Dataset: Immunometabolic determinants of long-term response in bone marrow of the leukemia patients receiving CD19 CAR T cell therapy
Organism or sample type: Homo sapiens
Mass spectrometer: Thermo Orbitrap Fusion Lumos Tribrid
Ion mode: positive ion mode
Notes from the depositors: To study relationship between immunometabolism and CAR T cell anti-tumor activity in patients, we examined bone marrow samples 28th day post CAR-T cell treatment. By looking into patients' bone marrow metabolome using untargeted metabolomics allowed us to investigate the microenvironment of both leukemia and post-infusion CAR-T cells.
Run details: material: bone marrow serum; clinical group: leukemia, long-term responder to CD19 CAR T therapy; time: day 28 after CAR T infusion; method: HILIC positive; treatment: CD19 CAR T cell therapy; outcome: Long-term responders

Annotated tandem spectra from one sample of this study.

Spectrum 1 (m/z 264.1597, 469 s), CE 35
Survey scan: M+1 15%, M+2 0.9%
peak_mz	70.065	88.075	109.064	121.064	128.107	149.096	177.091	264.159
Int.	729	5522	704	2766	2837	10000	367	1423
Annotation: Ion formula C15H22NO3+; adduct and structure open. Likely class: Organooxygen compounds.
Peak assignments: 70.065 C4H8N+; 88.075 C4H10NO+; 109.064 C7H9O+; 121.064 C8H9O+; 128.107 C7H14NO+; 149.096 C10H13O+; 264.159 precursor

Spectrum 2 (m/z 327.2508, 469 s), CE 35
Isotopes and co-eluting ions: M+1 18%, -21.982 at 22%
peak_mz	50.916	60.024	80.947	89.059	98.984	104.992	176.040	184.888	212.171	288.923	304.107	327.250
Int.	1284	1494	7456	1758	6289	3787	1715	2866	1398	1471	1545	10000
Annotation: Not annotated.

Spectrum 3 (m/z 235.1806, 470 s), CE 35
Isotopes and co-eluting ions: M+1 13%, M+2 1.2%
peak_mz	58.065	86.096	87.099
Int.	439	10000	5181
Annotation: Ion C14H23N2O+, likely [M+H]+ of C14H22N2O; structure open. Likely class: Benzene and substituted derivatives.
Peak assignments: 58.065 C3H8N+; 86.096 C5H12N+

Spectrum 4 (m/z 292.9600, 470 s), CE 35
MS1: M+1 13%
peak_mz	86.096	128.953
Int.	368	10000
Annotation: Unknown.

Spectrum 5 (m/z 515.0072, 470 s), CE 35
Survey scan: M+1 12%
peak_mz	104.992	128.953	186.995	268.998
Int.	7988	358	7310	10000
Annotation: Not annotated.

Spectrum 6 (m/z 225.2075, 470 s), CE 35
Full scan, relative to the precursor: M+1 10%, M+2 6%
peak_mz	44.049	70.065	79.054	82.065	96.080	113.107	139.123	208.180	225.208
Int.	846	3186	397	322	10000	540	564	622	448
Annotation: Ion C12H25N4+, likely [M+H]+ of C12H24N4; structure open.
Peak assignments: 44.049 C2H6N+; 70.065 C4H8N+; 96.080 C6H10N+; 113.107 C6H13N2+; 139.123 C8H15N2+ (C4H10N2 lost); 208.180 C12H22N3+ (NH3 lost); 225.208 precursor
Possible structures for C12H24N4 [M+H]+ (probability): CC1CC2NC(C)NC3NC(C)CC(N1)C23, p=0.16; 5,12-dimethyl-1,4,8,11-tetrazacyclotetradeca-4,11-diene, CC1=NCCNCCC(C)=NCCNCC1, p=0.08; CC1CC2NC(C)CC3NC(C)CC(N1)N32, p=0.07; none of these, p=0.69

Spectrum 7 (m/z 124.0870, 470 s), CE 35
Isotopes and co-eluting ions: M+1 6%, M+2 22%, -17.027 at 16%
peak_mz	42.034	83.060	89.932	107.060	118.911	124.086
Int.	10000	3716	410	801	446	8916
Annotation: Ion formula C6H10N3+; adduct and structure open. Possibly formed in the source.
Peak assignments: 42.034 C2H4N+ (C4H6N2 lost); 83.060 C4H7N2+ (C2H3N lost); 107.060 C6H7N2+ (NH3 lost); 124.086 precursor

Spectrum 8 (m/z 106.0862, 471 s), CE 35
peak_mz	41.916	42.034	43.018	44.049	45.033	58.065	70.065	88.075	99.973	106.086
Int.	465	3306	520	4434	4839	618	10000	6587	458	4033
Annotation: Level 2: Diethanolamine | C4H11NO2 | [M+H]+ | OCCNCCO.
Peak assignments: 42.034 C2H4N+ (C2H8O2 lost); 44.049 C2H6N+ (C2H6O2 lost); 45.033 C2H5O+ (C2H7NO lost); 70.065 C4H8N+ (2 H2O lost); 88.075 C4H10NO+ (H2O lost); 106.086 precursor

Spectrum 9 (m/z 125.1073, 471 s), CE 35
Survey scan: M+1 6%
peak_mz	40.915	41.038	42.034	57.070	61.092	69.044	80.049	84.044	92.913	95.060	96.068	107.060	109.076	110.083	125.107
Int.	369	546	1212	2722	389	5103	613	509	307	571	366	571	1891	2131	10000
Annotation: Ion formula C7H13N2+; adduct and structure open. Likely class: Azoles.
Peak assignments: 41.038 C3H5+ (C4H8N2 lost); 42.034 C2H4N+ (C5H9N lost); 57.070 C4H9+ (C3H4N2 lost); 69.044 C3H5N2+ (C4H8 lost); 80.049 C5H6N+ (C2H7N lost); 95.060 C5H7N2+ (C2H6 lost); 109.076 C6H9N2+ (CH4 lost); 125.107 precursor

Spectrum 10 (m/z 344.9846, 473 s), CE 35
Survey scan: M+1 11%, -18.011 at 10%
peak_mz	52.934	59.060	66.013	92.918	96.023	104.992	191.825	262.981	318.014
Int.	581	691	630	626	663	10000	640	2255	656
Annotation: Not annotated.

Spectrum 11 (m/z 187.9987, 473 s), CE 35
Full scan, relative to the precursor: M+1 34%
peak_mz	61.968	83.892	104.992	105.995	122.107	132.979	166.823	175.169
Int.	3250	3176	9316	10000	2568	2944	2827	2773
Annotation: No annotation.

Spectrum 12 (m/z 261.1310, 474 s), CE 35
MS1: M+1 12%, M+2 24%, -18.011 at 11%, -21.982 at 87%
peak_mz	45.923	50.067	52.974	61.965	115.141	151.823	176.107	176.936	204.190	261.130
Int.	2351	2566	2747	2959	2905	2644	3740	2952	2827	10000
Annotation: No confident match or formula.

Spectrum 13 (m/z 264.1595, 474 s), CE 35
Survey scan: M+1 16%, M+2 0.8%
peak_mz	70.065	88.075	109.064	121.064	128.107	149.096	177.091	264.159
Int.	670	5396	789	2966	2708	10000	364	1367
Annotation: Ion formula C15H22NO3+; adduct and structure open.
Peak assignments: 70.065 C4H8N+; 88.075 C4H10NO+; 109.064 C7H9O+; 121.064 C8H9O+; 128.107 C7H14NO+; 149.096 C10H13O+; 264.159 precursor

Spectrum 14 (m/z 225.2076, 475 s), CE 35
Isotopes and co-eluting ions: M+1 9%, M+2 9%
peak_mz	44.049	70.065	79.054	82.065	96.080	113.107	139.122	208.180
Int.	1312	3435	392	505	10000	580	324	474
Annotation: Ion C12H25N4+, likely [M+H]+ of C12H24N4; structure open.
Peak assignments: 44.049 C2H6N+; 70.065 C4H8N+; 82.065 C5H8N+; 96.080 C6H10N+; 113.107 C6H13N2+; 208.180 C12H22N3+ (NH3 lost)
Possible structures for C12H24N4 [M+H]+ (probability): CC1CC2NC(C)NC3NC(C)CC(N1)C23, p=0.16; 5,12-dimethyl-1,4,8,11-tetrazacyclotetradeca-4,11-diene, CC1=NCCNCCC(C)=NCCNCC1, p=0.08; CC1CC2NC(C)CC3NC(C)CC(N1)N32, p=0.07; none of these, p=0.69

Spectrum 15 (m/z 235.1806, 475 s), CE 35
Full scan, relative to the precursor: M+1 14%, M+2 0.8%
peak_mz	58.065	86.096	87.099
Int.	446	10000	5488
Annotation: Ion C14H23N2O+, likely [M+H]+ of C14H22N2O; structure open.
Peak assignments: 58.065 C3H8N+; 86.096 C5H12N+

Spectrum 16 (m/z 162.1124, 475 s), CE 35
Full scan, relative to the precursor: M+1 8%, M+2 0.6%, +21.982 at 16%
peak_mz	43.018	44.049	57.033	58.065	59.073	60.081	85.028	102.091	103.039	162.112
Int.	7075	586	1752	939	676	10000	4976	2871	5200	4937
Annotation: Ion formula C7H16NO3+; adduct and structure open. Likely class: Organonitrogen compounds.
Peak assignments: 43.018 C2H3O+; 44.049 C2H6N+; 57.033 C3H5O+; 58.065 C3H8N+; 60.081 C3H10N+; 85.028 C4H5O2+ (C3H11NO lost); 102.091 C5H12NO+ (C2H4O2 lost); 103.039 C4H7O3+ (C3H9N lost); 162.112 precursor

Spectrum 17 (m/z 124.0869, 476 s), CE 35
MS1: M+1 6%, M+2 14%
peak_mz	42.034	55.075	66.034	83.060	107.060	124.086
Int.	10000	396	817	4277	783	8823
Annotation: Ion formula C6H10N3+; adduct and structure open. Possibly formed in the source.
Peak assignments: 42.034 C2H4N+ (C4H6N2 lost); 66.034 C4H4N+ (C2H6N2 lost); 83.060 C4H7N2+ (C2H3N lost); 107.060 C6H7N2+ (NH3 lost); 124.086 precursor

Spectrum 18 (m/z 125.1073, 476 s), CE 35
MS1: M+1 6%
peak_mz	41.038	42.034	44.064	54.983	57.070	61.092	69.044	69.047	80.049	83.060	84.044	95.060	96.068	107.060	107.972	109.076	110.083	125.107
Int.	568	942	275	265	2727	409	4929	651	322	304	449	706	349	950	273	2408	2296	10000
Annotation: Ion formula C7H13N2+; adduct and structure open.
Peak assignments: 41.038 C3H5+ (C4H8N2 lost); 42.034 C2H4N+ (C5H9N lost); 57.070 C4H9+ (C3H4N2 lost); 69.044 C3H5N2+ (C4H8 lost); 80.049 C5H6N+ (C2H7N lost); 83.060 C4H7N2+ (C3H6 lost); 95.060 C5H7N2+ (C2H6 lost); 109.076 C6H9N2+ (CH4 lost); 125.107 precursor

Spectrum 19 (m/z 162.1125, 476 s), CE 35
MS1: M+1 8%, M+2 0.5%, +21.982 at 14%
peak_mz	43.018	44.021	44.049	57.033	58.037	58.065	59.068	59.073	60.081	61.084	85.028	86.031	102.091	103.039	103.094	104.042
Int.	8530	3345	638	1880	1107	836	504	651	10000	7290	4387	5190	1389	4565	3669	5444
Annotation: Ion formula C7H16NO3+; adduct and structure open.
Peak assignments: 43.018 C2H3O+; 44.049 C2H6N+; 57.033 C3H5O+; 58.065 C3H8N+; 60.081 C3H10N+; 85.028 C4H5O2+ (C3H11NO lost); 102.091 C5H12NO+ (C2H4O2 lost); 103.039 C4H7O3+ (C3H9N lost)

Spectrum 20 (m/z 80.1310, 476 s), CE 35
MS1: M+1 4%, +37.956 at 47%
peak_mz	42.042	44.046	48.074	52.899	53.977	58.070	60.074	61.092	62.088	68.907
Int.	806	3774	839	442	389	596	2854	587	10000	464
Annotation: Unknown.

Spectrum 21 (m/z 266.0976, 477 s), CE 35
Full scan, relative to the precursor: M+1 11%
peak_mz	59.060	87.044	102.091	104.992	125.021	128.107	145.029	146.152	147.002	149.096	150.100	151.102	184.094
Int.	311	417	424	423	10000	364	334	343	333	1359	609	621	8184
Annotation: Not annotated.

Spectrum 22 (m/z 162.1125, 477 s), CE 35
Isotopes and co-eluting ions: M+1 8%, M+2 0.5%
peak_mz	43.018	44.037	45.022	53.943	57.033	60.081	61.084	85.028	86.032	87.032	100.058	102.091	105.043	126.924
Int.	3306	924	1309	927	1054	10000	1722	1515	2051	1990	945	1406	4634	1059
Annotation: Ion formula C7H16NO3+; adduct and structure open. Likely class: Organonitrogen compounds.
Peak assignments: 43.018 C2H3O+; 57.033 C3H5O+; 60.081 C3H10N+; 85.028 C4H5O2+ (C3H11NO lost); 102.091 C5H12NO+ (C2H4O2 lost)

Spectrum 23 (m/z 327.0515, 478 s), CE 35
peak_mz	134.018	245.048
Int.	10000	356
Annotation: Unassigned.

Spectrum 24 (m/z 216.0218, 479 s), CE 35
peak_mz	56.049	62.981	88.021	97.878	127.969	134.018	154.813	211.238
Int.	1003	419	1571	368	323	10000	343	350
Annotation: Unknown.

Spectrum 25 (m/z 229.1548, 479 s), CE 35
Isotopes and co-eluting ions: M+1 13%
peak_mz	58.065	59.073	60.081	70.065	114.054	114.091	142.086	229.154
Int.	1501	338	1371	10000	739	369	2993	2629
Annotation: Ion formula C11H21N2O3+; adduct and structure open.
Peak assignments: 58.065 C3H8N+; 60.081 C3H10N+; 70.065 C4H8N+; 114.054 C5H8NO2+; 142.086 C7H12NO2+ (C4H9NO lost); 229.154 precursor
Possible structures for C11H20N2O3 [M]+ (probability): Tmap, CC(C(=O)N1CCCC1C(=O)[O-])[N+](C)(C)C, p=0.30; none of these, p=0.70

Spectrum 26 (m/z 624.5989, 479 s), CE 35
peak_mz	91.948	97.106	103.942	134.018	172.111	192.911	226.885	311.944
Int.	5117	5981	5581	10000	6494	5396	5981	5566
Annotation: Not annotated.

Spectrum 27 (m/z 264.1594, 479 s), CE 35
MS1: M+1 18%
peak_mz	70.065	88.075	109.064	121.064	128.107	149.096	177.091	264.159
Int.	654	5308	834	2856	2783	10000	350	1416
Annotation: Ion formula C15H22NO3+; adduct and structure open.
Peak assignments: 70.065 C4H8N+; 88.075 C4H10NO+; 109.064 C7H9O+; 121.064 C8H9O+; 128.107 C7H14NO+; 149.096 C10H13O+; 264.159 precursor

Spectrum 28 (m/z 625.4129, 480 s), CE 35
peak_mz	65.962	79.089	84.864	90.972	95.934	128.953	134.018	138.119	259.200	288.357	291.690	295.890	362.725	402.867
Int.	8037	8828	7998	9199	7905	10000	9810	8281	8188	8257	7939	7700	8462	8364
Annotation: Unknown.

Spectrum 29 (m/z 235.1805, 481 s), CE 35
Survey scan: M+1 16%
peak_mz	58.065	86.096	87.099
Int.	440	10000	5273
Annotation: Ion C14H23N2O+, likely [M+H]+ of C14H22N2O; structure open.
Peak assignments: 58.065 C3H8N+; 86.096 C5H12N+
